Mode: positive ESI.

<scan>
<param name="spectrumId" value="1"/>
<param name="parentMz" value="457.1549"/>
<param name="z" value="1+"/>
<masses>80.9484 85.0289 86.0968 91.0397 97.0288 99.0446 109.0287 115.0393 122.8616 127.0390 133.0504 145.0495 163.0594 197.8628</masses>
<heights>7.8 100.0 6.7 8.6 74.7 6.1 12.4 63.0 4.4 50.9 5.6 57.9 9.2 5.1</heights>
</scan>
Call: Ion formula C17H29O14+; adduct and structure open. tR 6.2 min.
Peak formulas, by exact mass: m/z 85.0289 C4H5O2+ | m/z 91.0397 C3H7O3+ | m/z 97.0288 C5H5O2+ | m/z 99.0446 C5H7O2+ | m/z 109.0287 C6H5O2+ | m/z 115.0393 C5H7O3+ | m/z 127.0390 C6H7O3+ | m/z 133.0504 C5H9O4+ | m/z 145.0495 C6H9O4+ | m/z 163.0594 C6H11O5+

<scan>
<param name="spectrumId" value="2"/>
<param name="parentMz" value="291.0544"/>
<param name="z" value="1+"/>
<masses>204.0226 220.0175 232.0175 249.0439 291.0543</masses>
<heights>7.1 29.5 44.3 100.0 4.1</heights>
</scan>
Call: Tentative composition C12H11N4O3S+. tR 4.5 min.
Peak formulas, by exact mass: m/z 204.0226 C9H6N3OS+ (C3H5NO2 lost) | m/z 220.0175 C9H6N3O2S+ (C3H5NO lost) | m/z 232.0175 C10H6N3O2S+ (C2H5NO lost) | m/z 249.0439 C10H9N4O2S+ (C2H2O lost) | m/z 291.0543 precursor

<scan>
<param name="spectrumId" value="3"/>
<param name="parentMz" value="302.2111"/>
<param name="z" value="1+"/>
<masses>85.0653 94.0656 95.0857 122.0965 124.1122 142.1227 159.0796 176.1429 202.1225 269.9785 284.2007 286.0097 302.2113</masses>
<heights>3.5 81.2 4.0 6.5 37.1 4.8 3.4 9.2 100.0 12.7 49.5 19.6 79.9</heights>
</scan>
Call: Ion C19H28NO2+, likely [M+H]+ of C19H27NO2; structure open. tR 5.5 min.
Peak formulas, by exact mass: m/z 94.0656 C6H8N+ | m/z 95.0857 C7H11+ | m/z 122.0965 C8H12N+ | m/z 124.1122 C8H14N+ | m/z 142.1227 C8H16NO+ | m/z 176.1429 C12H18N+ | m/z 202.1225 C13H16NO+ | m/z 284.2007 C19H26NO+ (H2O lost) | m/z 302.2113 precursor

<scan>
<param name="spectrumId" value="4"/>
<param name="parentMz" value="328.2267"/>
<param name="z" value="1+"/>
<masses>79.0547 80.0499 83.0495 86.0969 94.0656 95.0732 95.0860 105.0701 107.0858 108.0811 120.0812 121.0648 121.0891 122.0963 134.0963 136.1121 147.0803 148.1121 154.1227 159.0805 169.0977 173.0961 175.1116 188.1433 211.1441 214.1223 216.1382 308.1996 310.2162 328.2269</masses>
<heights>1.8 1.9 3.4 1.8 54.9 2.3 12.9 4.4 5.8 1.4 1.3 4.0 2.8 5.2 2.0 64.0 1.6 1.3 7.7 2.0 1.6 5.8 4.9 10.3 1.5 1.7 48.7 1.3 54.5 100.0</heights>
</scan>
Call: Ion C21H30NO2+, likely [M+H]+ of C21H29NO2; structure open. tR 6.4 min.
Peak formulas, by exact mass: m/z 83.0495 C5H7O+ | m/z 94.0656 C6H8N+ | m/z 95.0860 C7H11+ | m/z 105.0701 C8H9+ | m/z 107.0858 C8H11+ | m/z 121.0648 C8H9O+ | m/z 122.0963 C8H12N+ | m/z 136.1121 C9H14N+ | m/z 154.1227 C9H16NO+ | m/z 173.0961 C12H13O+ | m/z 175.1116 C12H15O+ | m/z 188.1433 C13H18N+ | m/z 216.1382 C14H18NO+ | m/z 310.2162 C21H28NO+ (H2O lost) | m/z 328.2269 precursor

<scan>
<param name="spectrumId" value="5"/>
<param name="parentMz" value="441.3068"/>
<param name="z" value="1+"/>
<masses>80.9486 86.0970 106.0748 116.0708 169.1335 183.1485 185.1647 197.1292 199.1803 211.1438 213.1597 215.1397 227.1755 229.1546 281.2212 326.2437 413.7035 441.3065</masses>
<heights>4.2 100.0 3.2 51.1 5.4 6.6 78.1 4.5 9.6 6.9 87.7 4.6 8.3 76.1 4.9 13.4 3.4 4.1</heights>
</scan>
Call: Ion C22H41N4O5+, likely [M+H]+ of C22H40N4O5; structure open. tR 4.9 min.
Peak formulas, by exact mass: m/z 86.0970 C5H12N+ | m/z 116.0708 C5H10NO2+ | m/z 169.1335 C9H17N2O+ | m/z 183.1485 C10H19N2O+ | m/z 185.1647 C10H21N2O+ | m/z 197.1292 C10H17N2O2+ | m/z 199.1803 C11H23N2O+ | m/z 211.1438 C11H19N2O2+ | m/z 213.1597 C11H21N2O2+ | m/z 215.1397 C10H19N2O3+ | m/z 227.1755 C12H23N2O2+ | m/z 229.1546 C11H21N2O3+ | m/z 326.2437 C17H32N3O3+ | m/z 441.3065 precursor

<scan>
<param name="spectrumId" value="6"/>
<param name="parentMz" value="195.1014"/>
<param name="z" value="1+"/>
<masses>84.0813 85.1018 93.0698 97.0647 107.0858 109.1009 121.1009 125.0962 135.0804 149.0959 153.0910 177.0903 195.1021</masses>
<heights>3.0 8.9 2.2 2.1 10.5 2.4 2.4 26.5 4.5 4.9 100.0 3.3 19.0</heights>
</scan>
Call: Ion formula C11H15O3+; adduct and structure open. tR 5.5 min.
Peak formulas, by exact mass: m/z 107.0858 C8H11+ (C3H4O3 lost) | m/z 125.0962 C8H13O+ (C3H2O2 lost) | m/z 135.0804 C9H11O+ (C2H4O2 lost) | m/z 149.0959 C10H13O+ (CH2O2 lost) | m/z 153.0910 C9H13O2+ (C2H2O lost) | m/z 195.1021 precursor

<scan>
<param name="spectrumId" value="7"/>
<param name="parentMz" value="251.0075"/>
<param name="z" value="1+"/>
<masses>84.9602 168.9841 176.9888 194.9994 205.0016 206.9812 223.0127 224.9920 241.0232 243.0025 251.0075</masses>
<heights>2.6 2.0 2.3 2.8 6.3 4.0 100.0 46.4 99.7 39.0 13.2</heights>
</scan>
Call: Unknown. tR 4.7 min.

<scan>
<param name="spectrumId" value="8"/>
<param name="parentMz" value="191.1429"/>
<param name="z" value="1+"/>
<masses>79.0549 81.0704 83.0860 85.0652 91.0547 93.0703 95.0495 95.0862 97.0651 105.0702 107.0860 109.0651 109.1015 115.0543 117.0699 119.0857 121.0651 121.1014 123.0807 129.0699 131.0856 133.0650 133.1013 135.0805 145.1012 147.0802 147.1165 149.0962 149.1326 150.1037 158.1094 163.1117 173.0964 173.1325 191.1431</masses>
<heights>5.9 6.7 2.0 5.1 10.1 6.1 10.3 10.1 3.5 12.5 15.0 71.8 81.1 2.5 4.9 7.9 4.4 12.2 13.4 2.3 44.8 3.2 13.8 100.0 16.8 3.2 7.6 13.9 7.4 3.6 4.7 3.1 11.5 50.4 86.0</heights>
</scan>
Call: Ion formula C13H19O+; adduct and structure open. tR 6.3 min.
Peak formulas, by exact mass: m/z 79.0549 C6H7+ | m/z 81.0704 C6H9+ | m/z 85.0652 C5H9O+ | m/z 91.0547 C7H7+ | m/z 93.0703 C7H9+ (C6H10O lost) | m/z 95.0495 C6H7O+ (C7H12 lost) | m/z 95.0862 C7H11+ (C6H8O lost) | m/z 105.0702 C8H9+ (C5H10O lost) | m/z 107.0860 C8H11+ (C5H8O lost) | m/z 109.0651 C7H9O+ (C6H10 lost) | m/z 109.1015 C8H13+ (C5H6O lost) | m/z 117.0699 C9H9+ (C4H10O lost) | m/z 119.0857 C9H11+ (C4H8O lost) | m/z 121.0651 C8H9O+ (C5H10 lost) | m/z 121.1014 C9H13+ (C4H6O lost) | m/z 123.0807 C8H11O+ (C5H8 lost) | m/z 131.0856 C10H11+ (C3H8O lost) | m/z 133.1013 C10H13+ (C3H6O lost) | m/z 135.0805 C9H11O+ (C4H8 lost) | m/z 145.1012 C11H13+ (C2H6O lost) | m/z 147.1165 C11H15+ (C2H4O lost) | m/z 149.0962 C10H13O+ (C3H6 lost) | m/z 149.1326 C11H17+ (C2H2O lost) | m/z 173.1325 C13H17+ (H2O lost) | m/z 191.1431 precursor

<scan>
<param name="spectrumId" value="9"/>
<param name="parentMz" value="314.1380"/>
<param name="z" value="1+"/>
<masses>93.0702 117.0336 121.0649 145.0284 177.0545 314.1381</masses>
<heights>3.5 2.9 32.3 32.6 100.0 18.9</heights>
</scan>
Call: [M+H]+, C18H19NO4, COc1cc(C=CC(=O)NCCc2ccc(O)cc2)ccc1O, feruloyltyramine [level 2]. tR 6.0 min.
Peak formulas, by exact mass: m/z 93.0702 C7H9+ | m/z 117.0336 C8H5O+ | m/z 121.0649 C8H9O+ (piece *CCc1ccc(O)cc1) | m/z 145.0284 C9H5O2+ | m/z 177.0545 C10H9O3+ feruloyl acylium | m/z 314.1381 precursor

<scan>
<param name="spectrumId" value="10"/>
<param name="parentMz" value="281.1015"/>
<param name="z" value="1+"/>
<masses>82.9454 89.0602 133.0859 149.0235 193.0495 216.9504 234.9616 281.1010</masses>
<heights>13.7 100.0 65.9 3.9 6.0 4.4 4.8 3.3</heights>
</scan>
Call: Tentative composition C14H17O6+. tR 6.0 min.
Peak formulas, by exact mass: m/z 89.0602 C4H9O2+ | m/z 133.0859 C6H13O3+ | m/z 193.0495 C10H9O4+ (C4H8O2 lost) | m/z 281.1010 precursor

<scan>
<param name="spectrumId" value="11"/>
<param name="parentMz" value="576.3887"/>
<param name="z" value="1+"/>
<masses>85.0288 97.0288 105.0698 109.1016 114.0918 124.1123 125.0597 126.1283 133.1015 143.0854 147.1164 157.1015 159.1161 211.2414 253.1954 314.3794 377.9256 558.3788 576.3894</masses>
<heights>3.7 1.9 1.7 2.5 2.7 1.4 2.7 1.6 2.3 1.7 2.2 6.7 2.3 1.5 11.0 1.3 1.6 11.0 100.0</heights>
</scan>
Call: Ion formula C33H54NO7+; adduct and structure open. tR 6.1 min.
Peak formulas, by exact mass: m/z 85.0288 C4H5O2+ | m/z 97.0288 C5H5O2+ | m/z 105.0698 C8H9+ | m/z 109.1016 C8H13+ | m/z 114.0918 C6H12NO+ | m/z 124.1123 C8H14N+ | m/z 125.0597 C7H9O2+ | m/z 126.1283 C8H16N+ | m/z 133.1015 C10H13+ | m/z 143.0854 C11H11+ | m/z 147.1164 C11H15+ | m/z 157.1015 C12H13+ | m/z 159.1161 C12H15+ | m/z 211.2414 C15H31+ | m/z 253.1954 C19H25+ | m/z 558.3788 C33H52NO6+ (H2O lost) | m/z 576.3894 precursor

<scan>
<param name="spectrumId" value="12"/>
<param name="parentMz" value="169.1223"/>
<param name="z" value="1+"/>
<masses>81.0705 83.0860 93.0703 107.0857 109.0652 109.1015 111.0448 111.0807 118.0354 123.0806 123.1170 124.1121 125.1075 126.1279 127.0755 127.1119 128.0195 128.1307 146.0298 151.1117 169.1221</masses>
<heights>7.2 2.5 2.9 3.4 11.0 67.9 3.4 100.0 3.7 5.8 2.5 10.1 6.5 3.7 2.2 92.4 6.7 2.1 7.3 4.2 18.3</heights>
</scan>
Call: Ion formula C10H17O2+; adduct and structure open. tR 4.4 min.
Peak formulas, by exact mass: m/z 81.0705 C6H9+ (C4H8O2 lost) | m/z 109.0652 C7H9O+ (C3H8O lost) | m/z 109.1015 C8H13+ (C2H4O2 lost) | m/z 111.0807 C7H11O+ (C3H6O lost) | m/z 123.0806 C8H11O+ (C2H6O lost) | m/z 127.1119 C8H15O+ (C2H2O lost) | m/z 151.1117 C10H15O+ (H2O lost) | m/z 169.1221 precursor

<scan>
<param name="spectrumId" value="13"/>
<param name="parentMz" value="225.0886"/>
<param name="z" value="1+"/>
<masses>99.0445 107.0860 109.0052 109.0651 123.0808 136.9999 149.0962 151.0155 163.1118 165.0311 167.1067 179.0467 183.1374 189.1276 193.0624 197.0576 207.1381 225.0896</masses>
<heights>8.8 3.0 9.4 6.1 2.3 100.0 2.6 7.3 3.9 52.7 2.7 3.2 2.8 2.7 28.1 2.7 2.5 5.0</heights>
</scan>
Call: Ion C8H18O5P+, likely [M+H]+ of C8H17O5P; structure open. tR 5.0 min.
Possible structures for C8H17O5P [M+H]+ (probability): 0.16 methyl 3-diethoxyphosphorylpropanoate, CCOP(=O)(CCC(=O)OC)OCC | 0.06 1-diethoxyphosphoryl-3-methoxypropan-2-one, CCOP(=O)(CC(=O)COC)OCC | 0.78 something else
Peak formulas, by exact mass: m/z 99.0445 C5H7O2+ | m/z 109.0052 C2H6O3P+ | m/z 109.0651 C7H9O+ | m/z 136.9999 C3H6O4P+ (C5H12O lost) | m/z 151.0155 C4H8O4P+ (C4H10O lost) | m/z 165.0311 C5H10O4P+ (C3H8O lost) | m/z 193.0624 C7H14O4P+ (CH4O lost) | m/z 225.0896 precursor

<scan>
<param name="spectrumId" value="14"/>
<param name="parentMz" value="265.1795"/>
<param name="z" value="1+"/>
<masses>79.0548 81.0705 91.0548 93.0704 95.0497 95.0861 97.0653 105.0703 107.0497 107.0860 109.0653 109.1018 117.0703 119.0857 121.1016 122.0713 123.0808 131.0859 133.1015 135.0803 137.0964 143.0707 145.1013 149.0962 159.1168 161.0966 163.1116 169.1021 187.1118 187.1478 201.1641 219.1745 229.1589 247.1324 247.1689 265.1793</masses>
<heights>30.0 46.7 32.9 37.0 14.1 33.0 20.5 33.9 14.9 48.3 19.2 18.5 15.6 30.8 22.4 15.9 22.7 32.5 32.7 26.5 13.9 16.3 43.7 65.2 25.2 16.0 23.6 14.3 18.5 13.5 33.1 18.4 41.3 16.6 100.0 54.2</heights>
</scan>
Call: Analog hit: 8-[3-oxo-2-[(E)-pent-2-enyl]cyclopenten-1-yl]octanoic acid | CCC=CCC1=C(CCCCCCCC(=O)O)CCC1=O | [M+H]+ | delta -28.0313 | -C2H4. So [M+H]+ of C16H24O3. Treat the relationship as a lead only. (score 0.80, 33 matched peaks). tR 5.8 min.
Peak formulas, by exact mass: m/z 79.0548 C6H7+ | m/z 81.0705 C6H9+ | m/z 91.0548 C7H7+ | m/z 93.0704 C7H9+ | m/z 95.0497 C6H7O+ | m/z 95.0861 C7H11+ | m/z 97.0653 C6H9O+ | m/z 105.0703 C8H9+ | m/z 107.0497 C7H7O+ | m/z 107.0860 C8H11+ | m/z 109.0653 C7H9O+ | m/z 109.1018 C8H13+ | m/z 117.0703 C9H9+ | m/z 119.0857 C9H11+ | m/z 121.1016 C9H13+ | m/z 123.0808 C8H11O+ | m/z 131.0859 C10H11+ | m/z 133.1015 C10H13+ | m/z 135.0803 C9H11O+ | m/z 137.0964 C9H13O+ | m/z 145.1013 C11H13+ | m/z 149.0962 C10H13O+ | m/z 159.1168 C12H15+ | m/z 163.1116 C11H15O+ | m/z 219.1745 C15H23O+ (CH2O2 lost) | m/z 229.1589 C16H21O+ (2 H2O lost) | m/z 247.1689 C16H23O2+ (H2O lost) | m/z 265.1793 precursor

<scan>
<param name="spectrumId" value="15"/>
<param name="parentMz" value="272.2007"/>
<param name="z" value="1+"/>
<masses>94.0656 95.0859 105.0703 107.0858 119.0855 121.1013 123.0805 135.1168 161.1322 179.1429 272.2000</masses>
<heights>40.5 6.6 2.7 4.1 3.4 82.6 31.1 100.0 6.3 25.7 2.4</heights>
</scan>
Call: Ion formula C18H26NO+; adduct and structure open. tR 5.2 min.
Peak formulas, by exact mass: m/z 94.0656 C6H8N+ | m/z 95.0859 C7H11+ | m/z 107.0858 C8H11+ | m/z 121.1013 C9H13+ | m/z 123.0805 C8H11O+ | m/z 135.1168 C10H15+ | m/z 161.1322 C12H17+ | m/z 179.1429 C12H19O+ (C6H7N lost) | m/z 272.2000 precursor

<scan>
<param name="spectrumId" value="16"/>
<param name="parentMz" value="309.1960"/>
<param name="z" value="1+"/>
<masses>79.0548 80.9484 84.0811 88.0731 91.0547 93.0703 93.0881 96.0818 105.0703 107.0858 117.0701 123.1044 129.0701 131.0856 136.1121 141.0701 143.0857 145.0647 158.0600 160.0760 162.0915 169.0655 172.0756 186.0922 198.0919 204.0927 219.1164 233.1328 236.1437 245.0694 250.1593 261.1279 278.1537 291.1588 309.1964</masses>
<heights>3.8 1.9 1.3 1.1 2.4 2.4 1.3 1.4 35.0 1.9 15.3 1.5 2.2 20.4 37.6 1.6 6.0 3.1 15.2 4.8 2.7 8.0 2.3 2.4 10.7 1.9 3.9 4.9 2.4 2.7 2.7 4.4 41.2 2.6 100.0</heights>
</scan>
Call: Ion formula C20H25N2O+; adduct and structure open. tR 5.3 min.
Peak formulas, by exact mass: m/z 79.0548 C6H7+ | m/z 91.0547 C7H7+ | m/z 93.0703 C7H9+ | m/z 105.0703 C8H9+ | m/z 107.0858 C8H11+ | m/z 117.0701 C9H9+ | m/z 129.0701 C10H9+ | m/z 131.0856 C10H11+ | m/z 136.1121 C9H14N+ | m/z 143.0857 C11H11+ | m/z 145.0647 C10H9O+ | m/z 158.0600 C10H8NO+ | m/z 160.0760 C10H10NO+ | m/z 162.0915 C10H12NO+ | m/z 169.0655 C12H9O+ | m/z 172.0756 C11H10NO+ | m/z 186.0922 C12H12NO+ | m/z 198.0919 C13H12NO+ | m/z 219.1164 C17H15+ (C3H10N2O lost) | m/z 233.1328 C18H17+ (C2H8N2O lost) | m/z 236.1437 C17H18N+ (C3H7NO lost) | m/z 250.1593 C18H20N+ (C2H5NO lost) | m/z 278.1537 C19H20NO+ (CH5N lost) | m/z 309.1964 precursor

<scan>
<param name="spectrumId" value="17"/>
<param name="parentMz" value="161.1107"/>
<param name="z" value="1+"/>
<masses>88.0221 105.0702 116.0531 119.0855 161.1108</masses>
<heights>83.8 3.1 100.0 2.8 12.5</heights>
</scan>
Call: Ion C7H17N2S+, likely [M+H]+ of C7H16N2S; structure open. tR 5.3 min.
Possible structures for C7H16N2S [M+H]+ (probability): 0.27 1,1-diethyl-3,3-dimethylthiourea, CCN(CC)C(=S)N(C)C | 0.73 something else
Peak formulas, by exact mass: m/z 88.0221 C3H6NS+ (C4H11N lost) | m/z 116.0531 C5H10NS+ (C2H7N lost) | m/z 161.1108 precursor

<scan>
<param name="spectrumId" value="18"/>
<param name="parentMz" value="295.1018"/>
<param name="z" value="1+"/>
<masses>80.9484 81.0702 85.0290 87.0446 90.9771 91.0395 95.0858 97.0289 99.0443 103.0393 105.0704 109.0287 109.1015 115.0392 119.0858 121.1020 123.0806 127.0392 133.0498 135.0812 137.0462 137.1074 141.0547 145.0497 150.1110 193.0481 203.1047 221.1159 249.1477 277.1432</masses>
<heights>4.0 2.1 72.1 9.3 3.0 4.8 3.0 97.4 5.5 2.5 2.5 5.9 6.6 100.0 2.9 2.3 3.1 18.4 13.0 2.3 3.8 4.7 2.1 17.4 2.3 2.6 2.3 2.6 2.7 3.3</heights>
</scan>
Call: Ion formula C11H19O9+; adduct and structure open. tR 6.1 min.
Possible structures for C11H20O10 [M+H-H2O]+ (probability): 0.15 Vicianose, OC1COC(OCC2OC(O)C(O)C(O)C2O)C(O)C1O | 0.03 O=CC(O)C(O)C(O)COC1OC(CO)C(O)C(O)C1O | 0.82 something else
Peak formulas, by exact mass: m/z 85.0290 C4H5O2+ | m/z 87.0446 C4H7O2+ | m/z 91.0395 C3H7O3+ | m/z 97.0289 C5H5O2+ | m/z 99.0443 C5H7O2+ | m/z 109.0287 C6H5O2+ | m/z 109.1015 C8H13+ | m/z 115.0392 C5H7O3+ | m/z 127.0392 C6H7O3+ | m/z 133.0498 C5H9O4+ | m/z 145.0497 C6H9O4+

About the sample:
Source given for the study: environmental samples
Acquired on: Q Exactive
Study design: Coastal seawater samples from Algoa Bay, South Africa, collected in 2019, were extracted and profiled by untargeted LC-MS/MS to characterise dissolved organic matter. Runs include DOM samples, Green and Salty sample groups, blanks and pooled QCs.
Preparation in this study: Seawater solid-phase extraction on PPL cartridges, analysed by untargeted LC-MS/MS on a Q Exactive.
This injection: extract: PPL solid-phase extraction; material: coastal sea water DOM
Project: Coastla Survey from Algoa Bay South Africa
